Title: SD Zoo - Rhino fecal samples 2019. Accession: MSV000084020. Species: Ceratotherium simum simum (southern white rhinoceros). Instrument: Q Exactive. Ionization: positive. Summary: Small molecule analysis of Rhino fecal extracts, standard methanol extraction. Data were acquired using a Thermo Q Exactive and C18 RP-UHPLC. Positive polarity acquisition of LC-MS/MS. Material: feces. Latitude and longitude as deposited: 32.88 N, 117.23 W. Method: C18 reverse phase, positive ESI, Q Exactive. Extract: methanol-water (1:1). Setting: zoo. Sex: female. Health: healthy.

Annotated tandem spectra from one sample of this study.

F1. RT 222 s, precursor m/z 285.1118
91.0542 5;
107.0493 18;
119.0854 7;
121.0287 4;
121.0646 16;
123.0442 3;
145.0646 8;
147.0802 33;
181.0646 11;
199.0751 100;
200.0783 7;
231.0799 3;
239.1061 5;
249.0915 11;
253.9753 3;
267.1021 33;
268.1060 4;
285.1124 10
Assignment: Ion formula C17H17O4+; adduct and structure open.
Assigned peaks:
- 91.0542 = C7H7+
- 107.0493 = C7H7O+
- 119.0854 = C9H11+
- 121.0287 = C7H5O2+
- 121.0646 = C8H9O+
- 145.0646 = C10H9O+
- 147.0802 = C10H11O+
- 181.0646 = C13H9O+
- 199.0751 = C13H11O2+ (loss of C4H6O2)
- 239.1061 = C16H15O2+ (loss of CH2O2)
- 249.0915 = C17H13O2+ (loss of 2 H2O)
- 267.1021 = C17H15O3+ (loss of H2O)
- 285.1124 = C17H17O4+ (precursor)

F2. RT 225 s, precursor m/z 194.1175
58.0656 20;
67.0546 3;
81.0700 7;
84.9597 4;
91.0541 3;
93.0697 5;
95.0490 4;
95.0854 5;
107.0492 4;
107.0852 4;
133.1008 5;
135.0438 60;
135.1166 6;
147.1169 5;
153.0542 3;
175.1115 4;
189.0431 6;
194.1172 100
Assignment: Ion formula C11H16NO2+; adduct and structure open.
Structure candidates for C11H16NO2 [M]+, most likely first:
- (4-carboxyphenyl)methyl-trimethylazanium, C[N+](C)(C)Cc1ccc(C(=O)O)cc1: 30%
- other: 70%
Assigned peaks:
- 58.0656 = C3H8N+
- 67.0546 = C5H7+
- 81.0700 = C6H9+
- 91.0541 = C7H7+
- 93.0697 = C7H9+
- 95.0490 = C6H7O+ (loss of C5H9NO)
- 95.0854 = C7H11+ (loss of C4H5NO2)
- 107.0492 = C7H7O+ (loss of C4H9NO)
- 107.0852 = C8H11+ (loss of C3H5NO2)
- 133.1008 = C10H13+ (loss of CH3NO2)
- 135.0438 = C8H7O2+ (loss of C3H9N)
- 135.1166 = C10H15+ (loss of CHNO2)
- 194.1172 = C11H16NO2+ (precursor)

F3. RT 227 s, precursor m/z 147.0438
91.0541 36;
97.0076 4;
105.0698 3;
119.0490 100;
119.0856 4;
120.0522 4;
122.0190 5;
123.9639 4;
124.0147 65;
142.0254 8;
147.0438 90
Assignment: Ion formula C9H7O2+; adduct and structure open.
Assigned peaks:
- 91.0541 = C7H7+ (loss of C2O2)
- 119.0490 = C8H7O+ (loss of CO)
- 147.0438 = C9H7O2+ (precursor)

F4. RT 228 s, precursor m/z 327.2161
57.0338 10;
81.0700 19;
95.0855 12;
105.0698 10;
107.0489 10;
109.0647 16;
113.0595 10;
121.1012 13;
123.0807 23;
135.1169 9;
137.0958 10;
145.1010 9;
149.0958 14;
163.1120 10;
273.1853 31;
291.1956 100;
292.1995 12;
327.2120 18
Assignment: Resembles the [M+H-H2O]+ spectrum of FA 18:2;O3 (m/z 311.2217); the precursor differs by +O. That gives C18H31O5+. Treat the relationship as a lead only.
Assigned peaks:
- 81.0700 = C6H9+
- 95.0855 = C7H11+
- 105.0698 = C8H9+
- 107.0489 = C7H7O+
- 109.0647 = C7H9O+
- 113.0595 = C6H9O2+
- 121.1012 = C9H13+
- 123.0807 = C8H11O+
- 135.1169 = C10H15+
- 137.0958 = C9H13O+
- 145.1010 = C11H13+
- 149.0958 = C10H13O+
- 163.1120 = C11H15O+
- 273.1853 = C18H25O2+ (loss of 3 H2O)
- 291.1956 = C18H27O3+ (loss of 2 H2O)

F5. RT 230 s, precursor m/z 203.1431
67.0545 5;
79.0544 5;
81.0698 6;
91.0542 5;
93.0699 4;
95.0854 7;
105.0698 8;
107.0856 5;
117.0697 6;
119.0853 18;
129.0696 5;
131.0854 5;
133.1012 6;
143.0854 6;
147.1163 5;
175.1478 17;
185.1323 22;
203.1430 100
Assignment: Ion formula C14H19O+; adduct and structure open.
Assigned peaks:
- 67.0545 = C5H7+
- 79.0544 = C6H7+
- 81.0698 = C6H9+
- 91.0542 = C7H7+
- 93.0699 = C7H9+
- 95.0854 = C7H11+
- 105.0698 = C8H9+ (loss of C6H10O)
- 107.0856 = C8H11+ (loss of C6H8O)
- 117.0697 = C9H9+ (loss of C5H10O)
- 119.0853 = C9H11+ (loss of C5H8O)
- 129.0696 = C10H9+ (loss of C4H10O)
- 131.0854 = C10H11+ (loss of C4H8O)
- 133.1012 = C10H13+ (loss of C4H6O)
- 143.0854 = C11H11+ (loss of C3H8O)
- 147.1163 = C11H15+ (loss of C3H4O)
- 175.1478 = C13H19+ (loss of CO)
- 185.1323 = C14H17+ (loss of H2O)
- 203.1430 = C14H19O+ (precursor)

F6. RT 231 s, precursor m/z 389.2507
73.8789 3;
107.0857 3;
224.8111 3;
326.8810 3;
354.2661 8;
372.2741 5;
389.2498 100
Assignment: No annotation.

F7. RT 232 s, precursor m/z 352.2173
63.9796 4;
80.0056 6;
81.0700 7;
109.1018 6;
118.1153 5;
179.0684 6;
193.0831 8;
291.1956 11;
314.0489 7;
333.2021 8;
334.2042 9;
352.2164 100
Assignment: No confident match or formula.

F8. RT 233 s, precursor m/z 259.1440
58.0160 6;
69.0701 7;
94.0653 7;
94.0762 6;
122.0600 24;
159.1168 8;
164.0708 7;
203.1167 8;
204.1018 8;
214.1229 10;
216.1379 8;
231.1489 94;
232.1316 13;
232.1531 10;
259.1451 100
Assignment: Ion formula C15H19N2O2+; adduct and structure open.
Assigned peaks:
- 69.0701 = C5H9+
- 94.0653 = C6H8N+
- 122.0600 = C7H8NO+
- 159.1168 = C12H15+
- 164.0708 = C9H10NO2+ (loss of C6H9N)
- 204.1018 = C12H14NO2+ (loss of C3H5N)
- 214.1229 = C14H16NO+ (loss of CH3NO)
- 216.1379 = C14H18NO+ (loss of HNCO)
- 231.1489 = C14H19N2O+ (loss of CO)
- 259.1451 = C15H19N2O2+ (precursor)

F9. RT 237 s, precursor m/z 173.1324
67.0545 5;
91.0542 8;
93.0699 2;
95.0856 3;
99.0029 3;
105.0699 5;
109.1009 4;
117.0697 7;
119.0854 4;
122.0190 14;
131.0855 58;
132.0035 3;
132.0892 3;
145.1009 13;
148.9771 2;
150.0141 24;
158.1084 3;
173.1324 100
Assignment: Ion formula C13H17+; adduct and structure open.
Structure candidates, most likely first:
- 4,6,7-trimethyl-1,2,3,4-tetrahydronaphthalen-1-ol, Cc1cc2c(cc1C)C(O)CCC2C as [M+H-H2O]+: 10%
- 2,2,4,7-tetramethyl-1,3-dihydroinden-1-ol, Cc1ccc(C)c2c1CC(C)(C)C2O as [M+H-H2O]+: 4%
- 1,1,6-Trimethyl-1,2-dihydronaphthalene, Cc1ccc2c(c1)C=CCC2(C)C as [M+H]+: 3%
- other: 83%
Assigned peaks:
- 67.0545 = C5H7+
- 91.0542 = C7H7+ (loss of C6H10)
- 95.0856 = C7H11+ (loss of C6H6)
- 105.0699 = C8H9+ (loss of C5H8)
- 109.1009 = C8H13+ (loss of C5H4)
- 117.0697 = C9H9+ (loss of C4H8)
- 119.0854 = C9H11+ (loss of C4H6)
- 131.0855 = C10H11+ (loss of C3H6)
- 145.1009 = C11H13+ (loss of C2H4)
- 173.1324 = C13H17+ (precursor)

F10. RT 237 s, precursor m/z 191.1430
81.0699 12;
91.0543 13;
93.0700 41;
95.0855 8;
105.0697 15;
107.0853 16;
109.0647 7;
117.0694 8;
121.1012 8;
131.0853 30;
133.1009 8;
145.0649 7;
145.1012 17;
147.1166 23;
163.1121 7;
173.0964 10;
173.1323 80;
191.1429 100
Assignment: Ion formula C13H19O+; adduct and structure open.
Assigned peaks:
- 81.0699 = C6H9+
- 91.0543 = C7H7+
- 93.0700 = C7H9+ (loss of C6H10O)
- 95.0855 = C7H11+ (loss of C6H8O)
- 105.0697 = C8H9+ (loss of C5H10O)
- 107.0853 = C8H11+ (loss of C5H8O)
- 109.0647 = C7H9O+ (loss of C6H10)
- 117.0694 = C9H9+ (loss of C4H10O)
- 121.1012 = C9H13+ (loss of C4H6O)
- 131.0853 = C10H11+ (loss of C3H8O)
- 133.1009 = C10H13+ (loss of C3H6O)
- 145.1012 = C11H13+ (loss of C2H6O)
- 147.1166 = C11H15+ (loss of C2H4O)
- 163.1121 = C11H15O+ (loss of C2H4)
- 173.1323 = C13H17+ (loss of H2O)
- 191.1429 = C13H19O+ (precursor)

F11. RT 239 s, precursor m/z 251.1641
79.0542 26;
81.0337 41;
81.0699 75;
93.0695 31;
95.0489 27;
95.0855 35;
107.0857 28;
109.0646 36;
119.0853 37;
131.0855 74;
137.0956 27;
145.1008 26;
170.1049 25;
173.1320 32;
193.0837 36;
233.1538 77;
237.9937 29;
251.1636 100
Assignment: Ion C15H23O3+, likely [M+H]+ of C15H22O3; structure open.
Assigned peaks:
- 79.0542 = C6H7+
- 81.0337 = C5H5O+
- 81.0699 = C6H9+
- 93.0695 = C7H9+
- 95.0489 = C6H7O+
- 95.0855 = C7H11+
- 107.0857 = C8H11+
- 109.0646 = C7H9O+
- 119.0853 = C9H11+
- 131.0855 = C10H11+
- 137.0956 = C9H13O+
- 145.1008 = C11H13+
- 173.1320 = C13H17+ (loss of C2H6O3)
- 233.1538 = C15H21O2+ (loss of H2O)
- 251.1636 = C15H23O3+ (precursor)

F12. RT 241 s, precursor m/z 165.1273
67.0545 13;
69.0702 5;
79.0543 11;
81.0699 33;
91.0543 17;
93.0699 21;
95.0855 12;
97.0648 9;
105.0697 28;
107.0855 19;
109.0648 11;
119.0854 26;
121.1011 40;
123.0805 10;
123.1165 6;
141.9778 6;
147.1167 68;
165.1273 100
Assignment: Ion formula C11H17O+; adduct and structure open.
Assigned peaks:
- 67.0545 = C5H7+ (loss of C6H10O)
- 69.0702 = C5H9+ (loss of C6H8O)
- 79.0543 = C6H7+ (loss of C5H10O)
- 81.0699 = C6H9+ (loss of C5H8O)
- 91.0543 = C7H7+ (loss of C4H10O)
- 93.0699 = C7H9+ (loss of C4H8O)
- 95.0855 = C7H11+ (loss of C4H6O)
- 97.0648 = C6H9O+ (loss of C5H8)
- 105.0697 = C8H9+ (loss of C3H8O)
- 107.0855 = C8H11+ (loss of C3H6O)
- 109.0648 = C7H9O+ (loss of C4H8)
- 119.0854 = C9H11+ (loss of C2H6O)
- 121.1011 = C9H13+ (loss of C2H4O)
- 123.0805 = C8H11O+ (loss of C3H6)
- 123.1165 = C9H15+ (loss of C2H2O)
- 147.1167 = C11H15+ (loss of H2O)
- 165.1273 = C11H17O+ (precursor)

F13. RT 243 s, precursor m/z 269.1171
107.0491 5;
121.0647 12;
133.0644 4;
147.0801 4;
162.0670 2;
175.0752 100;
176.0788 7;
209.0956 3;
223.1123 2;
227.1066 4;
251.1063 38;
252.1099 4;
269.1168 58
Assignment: Ion formula C17H17O3+; adduct and structure open.
Assigned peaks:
- 107.0491 = C7H7O+
- 121.0647 = C8H9O+
- 147.0801 = C10H11O+
- 175.0752 = C11H11O2+ (loss of C6H6O)
- 251.1063 = C17H15O2+ (loss of H2O)
- 269.1168 = C17H17O3+ (precursor)

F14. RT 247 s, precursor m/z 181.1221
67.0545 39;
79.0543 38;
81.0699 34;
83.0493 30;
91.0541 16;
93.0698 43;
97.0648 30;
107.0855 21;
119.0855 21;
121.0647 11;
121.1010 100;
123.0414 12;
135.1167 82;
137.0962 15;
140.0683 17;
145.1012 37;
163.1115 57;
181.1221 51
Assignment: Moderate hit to Dihydroactinidiolide, CC1(C)CCCC2(C)OC(=O)C=C12; C11H16O2 as [M+H]+. The formula is firmer than the structure. Belongs to Organoheterocyclic compounds / Benzofurans.
Assigned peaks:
- 67.0545 = C5H7+
- 79.0543 = C6H7+
- 81.0699 = C6H9+
- 83.0493 = C5H7O+ (loss of C6H10O)
- 91.0541 = C7H7+ (loss of C4H10O2)
- 93.0698 = C7H9+ (loss of C4H8O2)
- 97.0648 = C6H9O+ (loss of C5H8O)
- 107.0855 = C8H11+ (loss of C3H6O2)
- 119.0855 = C9H11+ (loss of C2H6O2)
- 121.0647 = C8H9O+ (loss of C3H8O)
- 121.1010 = C9H13+ (loss of C2H4O2)
- 135.1167 = C10H15+ (loss of CH2O2)
- 145.1012 = C11H13+ (loss of 2 H2O)
- 163.1115 = C11H15O+ (loss of H2O)
- 181.1221 = C11H17O2+ (precursor)

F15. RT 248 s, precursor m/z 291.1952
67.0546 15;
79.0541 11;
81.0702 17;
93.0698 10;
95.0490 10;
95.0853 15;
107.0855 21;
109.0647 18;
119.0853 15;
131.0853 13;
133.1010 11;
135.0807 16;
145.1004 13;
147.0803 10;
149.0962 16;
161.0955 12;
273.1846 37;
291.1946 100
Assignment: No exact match. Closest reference: FA 18:2;O3 ([M+H-2H2O]+ 293.2111), shifted by -2.0157 (-H2). That gives C18H27O3+. The formula is firmer than the structure.
Assigned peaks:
- 67.0546 = C5H7+
- 79.0541 = C6H7+
- 81.0702 = C6H9+
- 93.0698 = C7H9+
- 95.0490 = C6H7O+
- 95.0853 = C7H11+
- 107.0855 = C8H11+
- 109.0647 = C7H9O+
- 119.0853 = C9H11+
- 131.0853 = C10H11+
- 133.1010 = C10H13+
- 135.0807 = C9H11O+
- 145.1004 = C11H13+
- 147.0803 = C10H11O+
- 149.0962 = C10H13O+
- 161.0955 = C11H13O+
- 273.1846 = C18H25O2+ (loss of H2O)
- 291.1946 = C18H27O3+ (precursor)

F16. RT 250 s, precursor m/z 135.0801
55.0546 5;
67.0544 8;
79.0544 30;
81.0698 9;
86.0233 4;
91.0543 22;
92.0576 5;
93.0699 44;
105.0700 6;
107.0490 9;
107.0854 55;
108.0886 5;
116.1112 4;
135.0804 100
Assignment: Ion formula C9H11O+; adduct and structure open. Possibly an in-source product of F15.
Assigned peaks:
- 55.0546 = C4H7+ (loss of C5H4O)
- 67.0544 = C5H7+ (loss of C4H4O)
- 79.0544 = C6H7+ (loss of C3H4O)
- 81.0698 = C6H9+ (loss of C3H2O)
- 91.0543 = C7H7+ (loss of C2H4O)
- 93.0699 = C7H9+ (loss of C2H2O)
- 105.0700 = C8H9+ (loss of CH2O)
- 107.0490 = C7H7O+ (loss of C2H4)
- 107.0854 = C8H11+ (loss of CO)
- 135.0804 = C9H11O+ (precursor)

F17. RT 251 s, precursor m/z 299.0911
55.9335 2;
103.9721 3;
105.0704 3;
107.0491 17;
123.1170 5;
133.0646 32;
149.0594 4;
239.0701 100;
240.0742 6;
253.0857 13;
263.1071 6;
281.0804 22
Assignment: Ion formula C17H15O5+; adduct and structure open.
Assigned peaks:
- 107.0491 = C7H7O+
- 133.0646 = C9H9O+
- 239.0701 = C15H11O3+ (loss of C2H4O2)
- 253.0857 = C16H13O3+ (loss of CH2O2)
- 281.0804 = C17H13O4+ (loss of H2O)

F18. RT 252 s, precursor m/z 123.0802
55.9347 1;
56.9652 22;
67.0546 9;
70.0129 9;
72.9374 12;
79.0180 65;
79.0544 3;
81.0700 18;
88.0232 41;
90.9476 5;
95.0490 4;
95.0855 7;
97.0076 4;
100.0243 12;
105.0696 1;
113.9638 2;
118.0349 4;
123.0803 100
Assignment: Ion C8H11O+, likely [M+H]+ of C8H10O; structure open. Likely class: Benzene and substituted derivatives.
Structure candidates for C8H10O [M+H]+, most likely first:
- 4-Methylbenzyl alcohol, Cc1ccc(CO)cc1: 4%
- Benzyl methyl ether, COCc1ccccc1: 4%
- 1-Phenylethanol, CC(O)c1ccccc1: 4%
- 2-Methylbenzyl alcohol, Cc1ccccc1CO: 4%
- 2-Phenylethanol, OCCc1ccccc1: 4%
- other: 80%
Assigned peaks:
- 67.0546 = C5H7+ (loss of C3H4O)
- 79.0180 = C5H3O+ (loss of C3H8)
- 79.0544 = C6H7+ (loss of C2H4O)
- 81.0700 = C6H9+ (loss of C2H2O)
- 95.0490 = C6H7O+ (loss of C2H4)
- 95.0855 = C7H11+ (loss of CO)
- 123.0803 = C8H11O+ (precursor)

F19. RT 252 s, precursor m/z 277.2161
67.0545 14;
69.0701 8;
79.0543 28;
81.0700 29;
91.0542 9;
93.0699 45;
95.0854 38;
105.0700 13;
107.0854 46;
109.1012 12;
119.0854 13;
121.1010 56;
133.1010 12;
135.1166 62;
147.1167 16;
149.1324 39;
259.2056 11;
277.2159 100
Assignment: Ion formula C18H29O2+; adduct and structure open.
Assigned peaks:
- 67.0545 = C5H7+
- 69.0701 = C5H9+
- 79.0543 = C6H7+
- 81.0700 = C6H9+
- 91.0542 = C7H7+
- 93.0699 = C7H9+
- 95.0854 = C7H11+
- 105.0700 = C8H9+
- 107.0854 = C8H11+
- 109.1012 = C8H13+
- 119.0854 = C9H11+
- 121.1010 = C9H13+
- 133.1010 = C10H13+
- 135.1166 = C10H15+
- 147.1167 = C11H15+
- 149.1324 = C11H17+
- 259.2056 = C18H27O+ (loss of H2O)
- 277.2159 = C18H29O2+ (precursor)

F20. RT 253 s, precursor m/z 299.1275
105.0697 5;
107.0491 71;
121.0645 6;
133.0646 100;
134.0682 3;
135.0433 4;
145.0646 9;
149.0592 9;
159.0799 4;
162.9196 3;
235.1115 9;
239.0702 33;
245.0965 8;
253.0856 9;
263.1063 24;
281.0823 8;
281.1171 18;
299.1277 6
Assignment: Neutral formula C18H18O4 ([M+H]+); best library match Enterolactone, SMILES Oc1cccc(CC2C(=O)OCC2Cc2cccc(O)c2)c1. Belongs to Furanoid lignans.
Assigned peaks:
- 105.0697 = C8H9+
- 107.0491 = C7H7O+ from *Cc1cccc(O)c1
- 121.0645 = C8H9O+
- 133.0646 = C9H9O+
- 135.0433 = C8H7O2+
- 145.0646 = C10H9O+
- 149.0592 = C9H9O2+
- 159.0799 = C11H11O+
- 235.1115 = C17H15O+ (loss of CH2O2 + H2O)
- 245.0965 = C18H13O+ (loss of 3 H2O)
- 263.1063 = C18H15O2+ (loss of 2 H2O)
- 281.1171 = C18H17O3+ (loss of H2O)
- 299.1277 = C18H19O4+ (precursor)

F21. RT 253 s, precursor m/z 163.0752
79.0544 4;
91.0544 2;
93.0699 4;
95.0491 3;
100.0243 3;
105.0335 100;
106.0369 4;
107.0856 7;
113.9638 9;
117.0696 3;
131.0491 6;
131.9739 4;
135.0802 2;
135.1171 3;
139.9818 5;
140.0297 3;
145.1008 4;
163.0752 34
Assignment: Ion formula C10H11O2+; adduct and structure open.
Structure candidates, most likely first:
- 3-hydroxypropyl benzoate, O=C(OCCCO)c1ccccc1 as [M+H-H2O]+: 5%
- Benzoylacetone, CC(=O)CC(=O)c1ccccc1 as [M+H]+: 5%
- Allyl benzoate, C=CCOC(=O)c1ccccc1 as [M+H]+: 4%
- other: 86%
Assigned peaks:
- 93.0699 = C7H9+ (loss of C3H2O2)
- 105.0335 = C7H5O+ (loss of C3H6O)
- 107.0856 = C8H11+ (loss of C2O2)
- 131.0491 = C9H7O+ (loss of CH4O)
- 163.0752 = C10H11O2+ (precursor)

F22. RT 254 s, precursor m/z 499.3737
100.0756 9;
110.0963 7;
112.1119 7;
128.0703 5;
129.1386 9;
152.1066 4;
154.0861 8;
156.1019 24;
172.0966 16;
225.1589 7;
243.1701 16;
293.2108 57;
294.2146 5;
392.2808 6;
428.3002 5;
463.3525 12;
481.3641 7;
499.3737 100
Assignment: Ion formula C27H51N2O6+; adduct and structure open.
Assigned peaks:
- 100.0756 = C5H10NO+
- 110.0963 = C7H12N+
- 112.1119 = C7H14N+
- 128.0703 = C6H10NO2+
- 129.1386 = C7H17N2+
- 152.1066 = C9H14NO+
- 154.0861 = C8H12NO2+
- 156.1019 = C8H14NO2+
- 172.0966 = C8H14NO3+
- 225.1589 = C12H21N2O2+
- 243.1701 = C12H23N2O3+
- 293.2108 = C18H29O3+
- 428.3002 = C23H42NO6+ (loss of C4H9N)
- 463.3525 = C27H47N2O4+ (loss of 2 H2O)
- 481.3641 = C27H49N2O5+ (loss of H2O)
- 499.3737 = C27H51N2O6+ (precursor)

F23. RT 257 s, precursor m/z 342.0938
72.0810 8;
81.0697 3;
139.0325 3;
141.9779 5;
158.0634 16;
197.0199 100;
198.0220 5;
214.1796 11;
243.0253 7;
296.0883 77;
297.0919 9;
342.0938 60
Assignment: Ion C14H20N3O3S2+, likely [M+H]+ of C14H19N3O3S2; structure open.
Structure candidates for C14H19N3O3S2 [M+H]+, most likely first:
- CCc1nc(C2=NC(C(=O)NC(C(=O)O)C(C)C)CS2)cs1 (in silico): 11%
- other: 89%
Assigned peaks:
- 72.0810 = C4H10N+
- 141.9779 = C5H4NS2+
- 158.0634 = C7H12NOS+
- 197.0199 = C8H9N2S2+
- 243.0253 = C9H11N2O2S2+ (loss of C5H9NO)
- 296.0883 = C13H18N3OS2+ (loss of CH2O2)
- 342.0938 = C14H20N3O3S2+ (precursor)

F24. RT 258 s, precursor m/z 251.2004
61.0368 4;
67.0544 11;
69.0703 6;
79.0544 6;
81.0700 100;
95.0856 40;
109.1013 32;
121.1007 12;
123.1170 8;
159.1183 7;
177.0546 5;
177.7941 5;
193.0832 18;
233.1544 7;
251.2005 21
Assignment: Ion formula C16H27O2+; adduct and structure open.
Assigned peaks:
- 67.0544 = C5H7+
- 69.0703 = C5H9+
- 79.0544 = C6H7+
- 81.0700 = C6H9+
- 95.0856 = C7H11+
- 109.1013 = C8H13+
- 121.1007 = C9H13+
- 123.1170 = C9H15+
- 251.2005 = C16H27O2+ (precursor)

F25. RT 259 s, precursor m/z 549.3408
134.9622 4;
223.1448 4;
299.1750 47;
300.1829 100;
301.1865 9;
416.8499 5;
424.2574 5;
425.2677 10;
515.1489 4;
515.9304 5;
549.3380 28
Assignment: Unassigned.

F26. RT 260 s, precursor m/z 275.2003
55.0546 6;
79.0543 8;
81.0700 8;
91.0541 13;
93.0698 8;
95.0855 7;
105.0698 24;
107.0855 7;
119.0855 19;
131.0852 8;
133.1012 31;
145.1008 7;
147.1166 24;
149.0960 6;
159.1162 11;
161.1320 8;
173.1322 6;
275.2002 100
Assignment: Ion formula C18H27O2+; adduct and structure open.
Assigned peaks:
- 55.0546 = C4H7+
- 79.0543 = C6H7+
- 81.0700 = C6H9+
- 91.0541 = C7H7+
- 93.0698 = C7H9+
- 95.0855 = C7H11+
- 105.0698 = C8H9+
- 107.0855 = C8H11+
- 119.0855 = C9H11+
- 131.0852 = C10H11+
- 133.1012 = C10H13+
- 145.1008 = C11H13+
- 147.1166 = C11H15+
- 149.0960 = C10H13O+
- 159.1162 = C12H15+
- 161.1320 = C12H17+
- 173.1322 = C13H17+
- 275.2002 = C18H27O2+ (precursor)

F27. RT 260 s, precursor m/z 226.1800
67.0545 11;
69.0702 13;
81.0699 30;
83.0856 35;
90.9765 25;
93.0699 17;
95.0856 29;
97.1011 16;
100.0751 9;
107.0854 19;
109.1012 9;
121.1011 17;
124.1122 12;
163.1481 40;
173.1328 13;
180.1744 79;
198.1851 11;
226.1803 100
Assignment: Ion formula C13H24NO2+; adduct and structure open.
Assigned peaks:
- 67.0545 = C5H7+
- 69.0702 = C5H9+
- 81.0699 = C6H9+
- 83.0856 = C6H11+
- 93.0699 = C7H9+
- 95.0856 = C7H11+
- 97.1011 = C7H13+
- 100.0751 = C5H10NO+
- 107.0854 = C8H11+
- 109.1012 = C8H13+
- 121.1011 = C9H13+
- 124.1122 = C8H14N+
- 163.1481 = C12H19+ (loss of CH5NO2)
- 173.1328 = C13H17+ (loss of 2 H2O + NH3)
- 180.1744 = C12H22N+ (loss of CH2O2)
- 198.1851 = C12H24NO+ (loss of CO)
- 226.1803 = C13H24NO2+ (precursor)

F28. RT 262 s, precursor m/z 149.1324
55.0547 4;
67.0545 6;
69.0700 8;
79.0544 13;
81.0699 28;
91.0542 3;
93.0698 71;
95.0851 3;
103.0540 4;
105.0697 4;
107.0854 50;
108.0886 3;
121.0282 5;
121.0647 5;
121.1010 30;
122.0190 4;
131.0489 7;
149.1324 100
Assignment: Ion formula C11H17+; adduct and structure open.
Assigned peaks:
- 55.0547 = C4H7+ (loss of C7H10)
- 67.0545 = C5H7+ (loss of C6H10)
- 69.0700 = C5H9+ (loss of C6H8)
- 79.0544 = C6H7+ (loss of C5H10)
- 81.0699 = C6H9+ (loss of C5H8)
- 91.0542 = C7H7+ (loss of C4H10)
- 93.0698 = C7H9+ (loss of C4H8)
- 95.0851 = C7H11+ (loss of C4H6)
- 105.0697 = C8H9+ (loss of C3H8)
- 107.0854 = C8H11+ (loss of C3H6)
- 121.1010 = C9H13+ (loss of C2H4)
- 149.1324 = C11H17+ (precursor)

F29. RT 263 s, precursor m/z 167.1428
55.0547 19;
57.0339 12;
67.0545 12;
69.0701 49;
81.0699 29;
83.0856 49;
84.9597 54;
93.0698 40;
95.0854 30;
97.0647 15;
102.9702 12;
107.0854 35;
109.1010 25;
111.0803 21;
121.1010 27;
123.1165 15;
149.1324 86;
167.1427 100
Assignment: Ion formula C11H19O+; adduct and structure open.
Assigned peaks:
- 55.0547 = C4H7+
- 57.0339 = C3H5O+
- 67.0545 = C5H7+
- 69.0701 = C5H9+ (loss of C6H10O)
- 81.0699 = C6H9+ (loss of C5H10O)
- 83.0856 = C6H11+ (loss of C5H8O)
- 93.0698 = C7H9+ (loss of C4H10O)
- 95.0854 = C7H11+ (loss of C4H8O)
- 97.0647 = C6H9O+ (loss of C5H10)
- 107.0854 = C8H11+ (loss of C3H8O)
- 109.1010 = C8H13+ (loss of C3H6O)
- 111.0803 = C7H11O+ (loss of C4H8)
- 121.1010 = C9H13+ (loss of C2H6O)
- 123.1165 = C9H15+ (loss of C2H4O)
- 149.1324 = C11H17+ (loss of H2O)
- 167.1427 = C11H19O+ (precursor)
